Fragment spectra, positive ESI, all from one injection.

{"Title": 1, "PrecMz": 258.2795, "Z": "1+", "m_z": [55.055, 56.058, 57.070, 58.065, 62.060, 67.055, 68.058, 69.070, 81.070, 82.074, 92.058, 93.070, 95.086, 96.089, 110.105, 121.102, 123.117, 124.121, 127.081, 177.986, 184.992, 197.097, 258.282], "rel": [15, 8, 30, 100, 26, 18, 10, 9, 42, 28, 4, 7, 11, 12, 7, 5, 17, 18, 5, 5, 6, 4, 40], "assignment": ["C4H7+", "", "C4H9+", "C3H8N+", "C2H8NO+ (loss of C14H28)", "C5H7+ (loss of C11H29NO)", "", "C5H9+ (loss of C11H27NO)", "C6H9+ (loss of C10H27NO)", "", "", "", "C7H11+ (loss of C9H25NO)", "", "", "", "C9H15+ (loss of C7H21NO)", "", "", "", "", "", "C16H36NO+ (precursor)"]}
Call: Composition C16H36NO+; not identified further. (p = 0.96). RT 9.1 min.

{"Title": 2, "PrecMz": 251.2010, "Z": "1+", "m_z": [55.054, 57.070, 67.054, 69.070, 79.054, 81.070, 91.054, 93.070, 95.049, 95.085, 97.065, 105.070, 107.085, 109.065, 109.101, 117.070, 119.086, 121.101, 131.086, 133.101, 135.080, 135.117, 145.101, 147.117, 159.117, 167.107, 181.123, 251.202], "rel": [69, 86, 60, 43, 68, 87, 46, 100, 18, 66, 16, 51, 68, 20, 30, 19, 48, 42, 30, 37, 18, 27, 22, 25, 22, 38, 21, 39], "assignment": ["C4H7+ (loss of C12H20O2)", "C4H9+ (loss of C12H18O2)", "C5H7+ (loss of C11H20O2)", "C5H9+ (loss of C11H18O2)", "C6H7+ (loss of C10H20O2)", "C6H9+ (loss of C10H18O2)", "C7H7+ (loss of C9H20O2)", "C7H9+ (loss of C9H18O2)", "C6H7O+ (loss of C10H20O)", "C7H11+ (loss of C9H16O2)", "C6H9O+ (loss of C10H18O)", "C8H9+ (loss of C8H18O2)", "C8H11+ (loss of C8H16O2)", "C7H9O+ (loss of C9H18O)", "C8H13+ (loss of C8H14O2)", "C9H9+ (loss of C7H18O2)", "C9H11+ (loss of C7H16O2)", "C9H13+ (loss of C7H14O2)", "C10H11+ (loss of C6H16O2)", "C10H13+ (loss of C6H14O2)", "C9H11O+ (loss of C7H16O)", "C10H15+ (loss of C6H12O2)", "", "C11H15+ (loss of C5H12O2)", "", "C10H15O2+ (loss of C6H12)", "C11H17O2+ (loss of C5H10)", "C16H27O2+ (precursor)"]}
Call: Composition C16H27O2+; not identified further. (p = 1.00). RT 9.5 min.

{"Title": 3, "PrecMz": 612.3749, "Z": "1+", "m_z": [87.044, 89.059, 92.975, 105.070, 109.101, 119.049, 121.065, 131.069, 131.085, 133.086, 147.080, 149.096, 165.091, 177.112, 185.153, 193.122, 209.116, 221.138, 223.113, 225.127, 231.995, 251.144, 269.154, 313.183, 315.034, 491.285, 595.347], "rel": [12, 100, 2, 83, 5, 4, 83, 4, 13, 52, 15, 9, 10, 12, 4, 3, 6, 3, 6, 8, 3, 4, 23, 4, 3, 7, 4], "assignment": ["C4H7O2+", "C4H9O2+", "", "C8H9+", "C8H13+", "", "C8H9O+", "", "C10H11+", "C6H13O3+", "C10H11O+", "C10H13O+", "C10H13O2+", "C8H17O4+", "", "", "C12H17O3+", "", "", "C16H17O+", "", "", "C18H21O2+", "", "", "C24H43O10+ (loss of C8H11N)", ""]}
Call: C32H54NO10+; most likely C32H50O10 as [M+NH4]+. No structure assigned. (p = 0.90). RT 9.3 min.
Chance of each structure for C32H50O10 [M+NH4]+: 9% CC(c1ccccc1)c1ccc(OCCOCCOCCOCCOCCOCCOCCOCCOCCO)cc1 (in silico); 3% OCCOCCOCCOCCOCCOCCOCCOCCOCCOc1ccccc1CCc1ccccc1 (in silico); 88% other

{"Title": 4, "PrecMz": 400.3797, "Z": "1+", "m_z": [67.054, 69.070, 70.065, 81.070, 83.086, 84.081, 88.075, 95.085, 97.072, 97.101, 102.091, 109.102, 158.081, 188.986, 294.316, 294.350, 338.342, 400.380], "rel": [6, 10, 9, 6, 7, 4, 44, 7, 3, 4, 12, 5, 12, 3, 65, 6, 36, 100], "assignment": ["C5H7+", "C5H9+", "C4H8N+", "C6H9+", "C6H11+", "C5H10N+", "C4H10NO+", "C7H11+", "", "C7H13+", "C5H12NO+", "C8H13+", "", "", "C20H40N+ (loss of C4H10O3)", "", "C22H44NO+ (loss of C2H6O2)", "C24H50NO3+ (precursor)"]}
Call: Tentative composition C24H50NO3+. (p = 0.82). RT 9.7 min.
Chance of each structure for C24H49NO3 [M+H]+: 31% CCCCCCCCC=CCCCCCCCCN(CCO)CCOCCO; 69% other

{"Title": 5, "PrecMz": 456.3534, "Z": "1+", "m_z": [69.070, 71.086, 73.065, 87.044, 89.060, 117.091, 133.086, 157.159, 177.113, 201.185, 239.150, 283.178, 327.203, 439.330], "rel": [2, 27, 4, 4, 100, 4, 43, 2, 10, 4, 2, 2, 6, 5], "assignment": ["", "C5H11+", "C4H9O+", "", "C4H9O2+", "", "C6H13O3+", "", "C8H17O4+", "C12H25O2+", "", "", "", ""]}
Call: C22H50NO8+; most likely C22H46O8 as [M+NH4]+. No structure assigned. (p = 1.00). RT 9.3 min.
Chance of each structure for C22H46O8 [M+NH4]+: 47% CCCCCCCCOCCOCCOCCOCCOCCOCCOCCO; 9% CCCCC(CC)COCCOCCOCCOCCOCCOCCOCCO; 44% other

{"Title": 6, "PrecMz": 312.3267, "Z": "1+", "m_z": [58.065, 62.060, 67.054, 69.070, 71.085, 81.070, 83.085, 88.076, 95.085, 97.101, 109.101, 203.134, 312.328], "rel": [7, 17, 6, 22, 5, 11, 17, 13, 7, 8, 6, 4, 100], "assignment": ["C3H8N+", "C2H8NO+", "C5H7+", "C5H9+", "C5H11+", "C6H9+", "C6H11+", "C4H10NO+", "C7H11+", "C7H13+", "C8H13+", "", "C20H42NO+ (precursor)"]}
Call: C20H42NO+; most likely C20H41NO as [M+H]+. No structure assigned. (p = 0.72). RT 9.7 min.

{"Title": 7, "PrecMz": 277.1806, "Z": "1+", "m_z": [57.070, 67.054, 69.070, 71.049, 79.054, 81.070, 83.049, 91.054, 93.070, 95.049, 95.085, 99.044, 105.070, 107.085, 109.065, 117.070, 119.085, 121.101, 123.080, 127.039, 131.085, 133.101, 153.055, 161.132, 167.070, 179.143, 193.086, 207.102], "rel": [8, 28, 7, 12, 18, 59, 100, 17, 19, 9, 31, 26, 14, 10, 14, 7, 21, 7, 10, 23, 7, 8, 21, 47, 9, 24, 14, 29], "assignment": ["C4H9+", "C5H7+", "C5H9+", "C4H7O+", "C6H7+ (loss of C11H18O3)", "C6H9+ (loss of C11H16O3)", "C5H7O+ (loss of C12H18O2)", "C7H7+ (loss of C10H18O3)", "C7H9+ (loss of C10H16O3)", "C6H7O+ (loss of C11H18O2)", "C7H11+ (loss of C10H14O3)", "C5H7O2+ (loss of C12H18O)", "C8H9+ (loss of C9H16O3)", "C8H11+ (loss of C9H14O3)", "C7H9O+ (loss of C10H16O2)", "C9H9+ (loss of C8H16O3)", "C9H11+ (loss of C8H14O3)", "C9H13+ (loss of C8H12O3)", "C8H11O+ (loss of C9H14O2)", "C6H7O3+ (loss of C11H18)", "C10H11+ (loss of C7H14O3)", "C10H13+ (loss of C7H12O3)", "C8H9O3+ (loss of C9H16)", "C12H17+ (loss of C5H8O3)", "C9H11O3+ (loss of C8H14)", "C12H19O+ (loss of C5H6O2)", "C11H13O3+ (loss of C6H12)", "C12H15O3+ (loss of C5H10)"]}
Call: Composition C17H25O3+; not identified further. (p = 1.00). RT 9.6 min.

{"Title": 8, "PrecMz": 339.2171, "Z": "1+", "m_z": [67.054, 69.070, 79.054, 81.070, 83.086, 91.054, 93.070, 95.085, 97.065, 97.101, 105.070, 107.085, 109.101, 117.070, 119.085, 121.101, 123.117, 127.112, 131.085, 133.065, 135.117, 137.096, 145.101, 153.055, 179.071, 297.085], "rel": [56, 20, 8, 35, 10, 14, 19, 100, 6, 7, 13, 14, 63, 6, 8, 7, 6, 32, 10, 8, 10, 5, 5, 9, 6, 6], "assignment": ["C5H7+", "C5H9+", "C6H7+", "C6H9+", "C6H11+", "C7H7+", "C7H9+", "C7H11+", "C6H9O+", "C7H13+", "C8H9+", "C8H11+", "C8H13+", "C9H9+", "C9H11+", "C9H13+", "C9H15+", "C8H15O+", "C10H11+", "C9H9O+", "C10H15+", "C9H13O+", "C11H13+ (loss of C8H18O5)", "C8H9O3+ (loss of C11H22O2)", "C10H11O3+ (loss of C9H20O2)", ""]}
Call: Composition C19H31O5+; not identified further. (p = 0.97). RT 9.3 min.

{"Title": 9, "PrecMz": 423.2023, "Z": "1+", "m_z": [67.054, 109.101, 167.070, 211.133, 257.138], "rel": [5, 21, 100, 3, 23], "assignment": ["C5H7+", "C8H13+", "C9H11O3+", "", "C13H21O5+ (loss of C9H10O3)"]}
Call: Tentative composition C22H31O8+. (p = 0.68). RT 9.3 min.
Chance of each structure for C22H30O8 [M+H]+: 16% 5,5'-Dimethoxysecoisolariciresinol, COc1cc(CC(CO)C(CO)Cc2cc(OC)c(O)c(OC)c2)cc(OC)c1O; 84% other

{"Title": 10, "PrecMz": 325.2741, "Z": "1+", "m_z": [67.054, 69.070, 71.085, 79.054, 81.070, 83.049, 83.085, 91.054, 93.070, 95.085, 97.101, 105.070, 107.085, 109.101, 121.101, 123.117, 135.117, 141.055, 141.127, 149.096, 167.070, 167.107, 185.117, 187.039, 191.180, 209.191, 307.228, 325.275], "rel": [46, 15, 90, 14, 100, 4, 11, 5, 16, 16, 6, 5, 9, 12, 10, 28, 4, 5, 14, 3, 5, 10, 18, 5, 4, 5, 6, 5], "assignment": ["C5H7+", "C5H9+", "C5H11+", "C6H7+", "C6H9+", "C5H7O+", "C6H11+", "C7H7+", "C7H9+", "C7H11+", "C7H13+", "C8H9+", "C8H11+", "C8H13+", "C9H13+", "C9H15+", "", "C7H9O3+ (loss of C13H28)", "C9H17O+ (loss of C11H20O2)", "", "", "C10H15O2+ (loss of C10H22O)", "C10H17O3+ (loss of C10H20)", "", "", "C14H25O+ (loss of C6H12O2)", "", "C20H37O3+ (precursor)"]}
Call: Composition C20H37O3+; not identified further. (p = 1.00). RT 9.4 min.

{"Title": 11, "PrecMz": 223.1697, "Z": "1+", "m_z": [55.055, 57.070, 67.055, 69.070, 79.055, 81.070, 83.050, 91.055, 93.070, 95.050, 95.086, 105.070, 107.050, 107.086, 109.065, 109.102, 119.086, 121.102, 131.086, 133.102, 135.081, 139.040, 145.102, 149.134, 153.092, 161.134, 167.108, 223.171], "rel": [77, 31, 51, 33, 92, 83, 23, 54, 100, 29, 49, 61, 16, 75, 24, 23, 43, 38, 18, 28, 17, 42, 24, 18, 17, 19, 25, 36], "assignment": ["C4H7+ (loss of C10H16O2)", "C4H9+ (loss of C10H14O2)", "C5H7+ (loss of C9H16O2)", "C5H9+ (loss of C9H14O2)", "C6H7+ (loss of C8H16O2)", "C6H9+ (loss of C8H14O2)", "C5H7O+ (loss of C9H16O)", "C7H7+ (loss of C7H16O2)", "C7H9+ (loss of C7H14O2)", "C6H7O+ (loss of C8H16O)", "C7H11+ (loss of C7H12O2)", "C8H9+ (loss of C6H14O2)", "C7H7O+ (loss of C7H16O)", "C8H11+ (loss of C6H12O2)", "C7H9O+ (loss of C7H14O)", "C8H13+ (loss of C6H10O2)", "C9H11+ (loss of C5H12O2)", "C9H13+ (loss of C5H10O2)", "", "C10H13+ (loss of C4H10O2)", "C9H11O+ (loss of C5H12O)", "", "", "", "", "", "", "C14H23O2+ (precursor)"]}
Call: Composition C14H23O2+; not identified further. (p = 1.00). RT 9.1 min.

{"Title": 12, "PrecMz": 225.1489, "Z": "1+", "m_z": [53.039, 55.018, 55.054, 57.033, 57.070, 67.054, 69.070, 71.049, 79.054, 81.070, 83.049, 83.085, 91.054, 93.070, 95.049, 95.085, 97.065, 99.044, 105.070, 107.086, 109.101, 111.080, 119.086, 121.101, 127.039, 133.101, 141.055, 181.159], "rel": [9, 7, 87, 7, 59, 53, 23, 46, 39, 48, 100, 7, 12, 28, 7, 20, 93, 21, 8, 17, 32, 5, 5, 4, 12, 4, 6, 8], "assignment": ["C4H5+ (loss of C9H16O3)", "C3H3O+ (loss of C10H18O2)", "C4H7+ (loss of C9H14O3)", "C3H5O+ (loss of C10H16O2)", "C4H9+ (loss of C9H12O3)", "C5H7+ (loss of C8H14O3)", "C5H9+ (loss of C8H12O3)", "C4H7O+ (loss of C9H14O2)", "C6H7+ (loss of C7H14O3)", "C6H9+ (loss of C7H12O3)", "C5H7O+ (loss of C8H14O2)", "C6H11+ (loss of C7H10O3)", "C7H7+ (loss of C6H14O3)", "C7H9+ (loss of C6H12O3)", "C6H7O+ (loss of C7H14O2)", "C7H11+ (loss of C6H10O3)", "C6H9O+ (loss of C7H12O2)", "C5H7O2+ (loss of C8H14O)", "C8H9+ (loss of C5H12O3)", "C8H11+ (loss of C5H10O3)", "C8H13+ (loss of C5H8O3)", "C7H11O+ (loss of C6H10O2)", "C9H11+ (loss of C4H10O3)", "C9H13+ (loss of C4H8O3)", "", "C10H13+ (loss of C3H8O3)", "", ""]}
Call: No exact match. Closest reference: Jasmonic acid, CCC=CCC1C(=O)CCC1CC(=O)O ([M+H]+ 211.1329), shifted by +14.0157 (+CH2). Ion C13H21O3+, neutral C13H20O3. The link is tentative. RT 9.7 min.

{"Title": 13, "PrecMz": 327.2899, "Z": "1+", "m_z": [67.054, 69.070, 71.060, 71.085, 72.044, 79.054, 81.070, 83.085, 85.101, 89.060, 93.070, 95.085, 97.101, 107.086, 109.101, 111.117, 121.029, 121.102, 123.117, 133.086, 181.945, 312.912, 317.180, 327.291], "rel": [41, 36, 7, 65, 7, 5, 80, 40, 30, 44, 6, 100, 29, 8, 50, 7, 5, 7, 20, 8, 5, 4, 4, 83], "assignment": ["C5H7+", "C5H9+", "", "C5H11+", "", "C6H7+", "C6H9+", "C6H11+", "C6H13+", "", "C7H9+", "C7H11+", "C7H13+", "C8H11+", "C8H13+", "C8H15+", "", "C9H13+", "C9H15+", "", "", "", "", "C20H39O3+ (precursor)"]}
Call: Composition C20H39O3+; not identified further. (p = 1.00). RT 9.7 min.

{"Title": 14, "PrecMz": 488.4312, "Z": "1+", "m_z": [70.065, 88.075, 102.091, 322.201, 334.201, 338.341, 382.368, 470.419, 488.430], "rel": [4, 24, 6, 6, 5, 100, 6, 5, 58], "assignment": ["C4H8N+", "C4H10NO+", "C5H12NO+", "", "", "C22H44NO+ (loss of C6H14O4)", "C24H48NO2+ (loss of C4H10O3)", "C28H56NO4+ (loss of H2O)", "C28H58NO5+ (precursor)"]}
Call: C28H58NO5+; most likely C28H57NO5 as [M+H]+. No structure assigned. (p = 0.80). RT 9.7 min.
Chance of each structure for C28H57NO5 [M+H]+: 18% CCCCCCCCC=CCCCCCCCCN(CCO)CCOCCOCCOCCO; 4% CCCCCCCCC=CCCCCCCCCN(CCOCCO)CCOCCOCCO (in silico); 78% other

{"Title": 15, "PrecMz": 588.4324, "Z": "1+", "m_z": [87.044, 89.060, 117.091, 133.086, 157.159, 177.112, 201.185, 221.139, 245.212, 459.281, 571.407, 588.436], "rel": [8, 100, 8, 44, 2, 11, 4, 4, 3, 3, 4, 2], "assignment": ["C4H7O2+", "C4H9O2+", "C6H13O2+", "C6H13O3+", "", "C8H17O4+", "C12H25O2+", "", "", "", "", "C28H62NO11+ (precursor)"]}
Call: C28H62NO11+; most likely C28H58O11 as [M+NH4]+. No structure assigned. Class: Organooxygen compounds. (p = 0.96). RT 9.4 min.
Chance of each structure for C28H58O11 [M+NH4]+: 35% CCCCCCCCOCCOCCOCCOCCOCCOCCOCCOCCOCCOCCO; 7% CCCCC(CC)COCCOCCOCCOCCOCCOCCOCCOCCOCCOCCO; 58% other

{"Title": 16, "PrecMz": 656.4012, "Z": "1+", "m_z": [87.044, 89.060, 91.054, 93.070, 105.070, 119.049, 119.086, 121.065, 129.070, 131.070, 131.086, 133.086, 147.080, 149.096, 165.091, 175.097, 177.113, 193.123, 209.118, 221.138, 223.112, 225.129, 251.144, 269.155, 269.183, 313.181, 535.314, 639.376], "rel": [15, 100, 3, 2, 82, 6, 2, 87, 3, 4, 11, 58, 18, 8, 10, 3, 12, 5, 3, 3, 9, 10, 6, 27, 2, 4, 3, 5], "assignment": ["C4H7O2+", "C4H9O2+", "", "", "C8H9+", "C8H7O+", "", "C8H9O+", "", "C6H11O3+", "C10H11+", "C6H13O3+", "C10H11O+", "C10H13O+", "C10H13O2+", "", "C8H17O4+", "C12H17O2+", "", "", "C16H15O+", "", "C18H19O+", "", "", "", "", "C34H55O11+ (loss of NH3)"]}
Call: C34H58NO11+; most likely C34H54O11 as [M+NH4]+. No structure assigned. (p = 0.97). RT 9.3 min.
Chance of each structure for C34H54O11 [M+NH4]+: 8% CC(c1ccccc1)c1ccc(OCCOCCOCCOCCOCCOCCOCCOCCOCCOCCO)cc1 (in silico); 3% CC(c1ccccc1)c1ccccc1OCCOCCOCCOCCOCCOCCOCCOCCOCCOCCO (in silico); 89% other

{"Title": 17, "PrecMz": 374.3422, "Z": "1+", "m_z": [62.972, 67.054, 71.085, 81.070, 83.086, 84.081, 91.054, 95.086, 109.101, 129.165, 133.012, 136.112, 211.998, 226.792, 239.238, 239.263, 249.940, 278.801, 282.279, 374.343], "rel": [4, 5, 6, 11, 8, 15, 78, 18, 13, 4, 4, 5, 4, 5, 100, 7, 5, 4, 10, 36], "assignment": ["", "C5H7+", "C5H11+", "C6H9+", "C6H11+", "C5H10N+", "C7H7+", "C7H11+", "C8H13+", "", "", "C9H14N+", "", "", "C16H31O+ (loss of C9H13N)", "", "", "", "C18H36NO+ (loss of C7H8)", "C25H44NO+ (precursor)"]}
Call: C25H44NO+; most likely C25H44NO as [M]+. No structure assigned. (p = 0.88). RT 9.6 min.
Chance of each structure for C25H44NO [M]+: 15% CCCCCCCCCCCC(=O)CCCC[N+](C)(C)Cc1ccccc1 (in silico); 6% CCCCCCCCCCCCC(=O)CCC[N+](C)(C)Cc1ccccc1 (in silico); 79% other

{"Title": 18, "PrecMz": 444.4055, "Z": "1+", "m_z": [69.069, 70.065, 83.049, 86.096, 88.075, 95.895, 102.091, 119.085, 127.039, 132.101, 141.055, 146.117, 169.075, 197.117, 211.133, 338.342, 382.368, 426.394, 444.404], "rel": [2, 5, 6, 2, 20, 2, 5, 3, 4, 14, 3, 7, 6, 16, 8, 47, 41, 4, 100], "assignment": ["C5H9+", "C4H8N+", "C5H7O+", "", "C4H10NO+", "", "C5H12NO+", "C9H11+", "C6H7O3+", "C6H14NO2+", "C7H9O3+", "C7H16NO2+", "", "C11H17O3+", "C12H19O3+", "C22H44NO+ (loss of C4H10O3)", "C24H48NO2+ (loss of C2H6O2)", "C26H52NO3+ (loss of H2O)", "C26H54NO4+ (precursor)"]}
Call: Formula only (level 4): C26H53NO4, [M+H]+. RT 9.7 min.

{"Title": 19, "PrecMz": 591.4371, "Z": "1+", "m_z": [81.070, 83.085, 84.081, 95.085, 109.101, 134.096, 166.159, 180.175, 182.191, 194.190, 232.206, 246.222, 260.238, 278.213, 291.244, 292.228, 306.243, 366.265, 384.277, 390.266, 407.295, 528.406, 545.432, 546.416, 563.444, 563.541, 573.429, 591.437], "rel": [6, 3, 46, 8, 4, 6, 8, 31, 7, 6, 17, 40, 8, 7, 13, 20, 7, 7, 4, 10, 6, 55, 32, 26, 84, 5, 4, 100], "assignment": ["C6H9+", "C6H11+", "C5H10N+", "C7H11+", "C8H13+", "C9H12N+", "C11H20N+", "C12H22N+", "C12H24N+", "C13H24N+", "C16H26N+", "C17H28N+", "C18H30N+", "", "C18H31N2O+", "C18H30NO2+", "C19H32NO2+", "C21H36NO4+", "", "", "", "C33H54NO4+ (loss of CH5NO2)", "C33H57N2O4+ (loss of CH2O2)", "C33H56NO5+ (loss of CH3NO)", "C33H59N2O5+ (loss of CO)", "", "", "C34H59N2O6+ (precursor)"]}
Call: Ion C34H59N2O6+; neutral C34H58N2O6, RDBE 7; structure open. RT 9.5 min.

{"Title": 20, "PrecMz": 437.2177, "Z": "1+", "m_z": [67.054, 81.070, 113.060, 123.117, 153.055, 167.070, 181.086, 211.133, 225.149, 234.222, 271.154], "rel": [2, 7, 2, 15, 4, 100, 3, 2, 3, 3, 26], "assignment": ["", "C6H9+", "", "C9H15+", "", "C9H11O3+", "", "", "", "", "C14H23O5+ (loss of C9H10O3)"]}
Call: Tentative composition C23H33O8+. (p = 0.81). RT 9.6 min.

{"Title": 21, "PrecMz": 325.2378, "Z": "1+", "m_z": [67.054, 69.070, 79.054, 81.070, 83.049, 83.085, 91.054, 93.070, 95.086, 105.070, 107.086, 109.101, 117.070, 119.086, 121.101, 123.117, 127.112, 133.101, 135.117, 141.055, 141.091, 145.101, 147.081, 181.123, 191.107, 191.180, 199.133, 325.239], "rel": [80, 11, 18, 41, 14, 12, 17, 24, 29, 9, 22, 100, 7, 31, 13, 10, 47, 8, 12, 8, 12, 9, 8, 38, 7, 11, 32, 11], "assignment": ["C5H7+", "C5H9+", "C6H7+", "C6H9+", "C5H7O+", "C6H11+", "C7H7+", "C7H9+", "C7H11+", "C8H9+", "C8H11+", "C8H13+", "C9H9+", "C9H11+", "C9H13+", "C9H15+", "", "C10H13+ (loss of C9H20O4)", "C10H15+ (loss of C9H18O4)", "C7H9O3+ (loss of C12H24O)", "C8H13O2+ (loss of C11H20O2)", "C11H13+ (loss of C8H20O4)", "", "C11H17O2+ (loss of C8H16O2)", "", "", "", "C19H33O4+ (precursor)"]}
Call: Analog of FA 18:2; mass difference +43.9898, +CO2. Ion C19H33O4+, neutral C19H32O4. The scaffold is a hypothesis. RT 9.2 min.

{"Title": 22, "PrecMz": 293.1755, "Z": "1+", "m_z": [57.070, 67.054, 69.070, 79.054, 81.070, 83.049, 87.007, 93.070, 95.085, 107.085, 109.101, 119.085, 121.101, 127.038, 133.101, 135.044, 147.080, 153.054, 163.112, 175.075, 177.164, 191.106, 203.143, 209.117, 219.175, 237.112, 265.180, 293.175], "rel": [77, 3, 2, 4, 8, 9, 9, 3, 7, 3, 3, 3, 7, 2, 3, 7, 2, 5, 22, 4, 3, 8, 24, 8, 100, 14, 6, 10], "assignment": ["C4H9+", "", "", "", "C6H9+", "C5H7O+", "C3H3O3+", "", "C7H11+ (loss of C10H14O4)", "", "", "", "C9H13+ (loss of C8H12O4)", "", "", "C8H7O2+ (loss of C9H18O2)", "", "C8H9O3+ (loss of C9H16O)", "C11H15O+ (loss of C6H10O3)", "", "", "C12H15O2+ (loss of C5H10O2)", "C14H19O+ (loss of C3H6O3)", "C12H17O3+ (loss of C5H8O)", "C15H23O+ (loss of C2H2O3)", "C13H17O4+ (loss of C4H8)", "C16H25O3+ (loss of CO)", "C17H25O4+ (precursor)"]}
Call: C17H25O4+; most likely C17H24O4 as [M+H]+. No structure assigned. (p = 0.97). RT 9.7 min.
Chance of each structure for C17H24O4 [M+H]+: 48% 3-(3,5-ditert-butyl-4-hydroxyphenyl)-2-oxopropanoic acid, CC(C)(C)c1cc(CC(=O)C(=O)O)cc(C(C)(C)C)c1O; 52% other

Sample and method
Species: Streptomyces coelicolor
Mass spectrometer: Orbitrap ID-X
Method: Orbitrap ID-X LC-MS/MS
Extract: ethyl acetate
Study: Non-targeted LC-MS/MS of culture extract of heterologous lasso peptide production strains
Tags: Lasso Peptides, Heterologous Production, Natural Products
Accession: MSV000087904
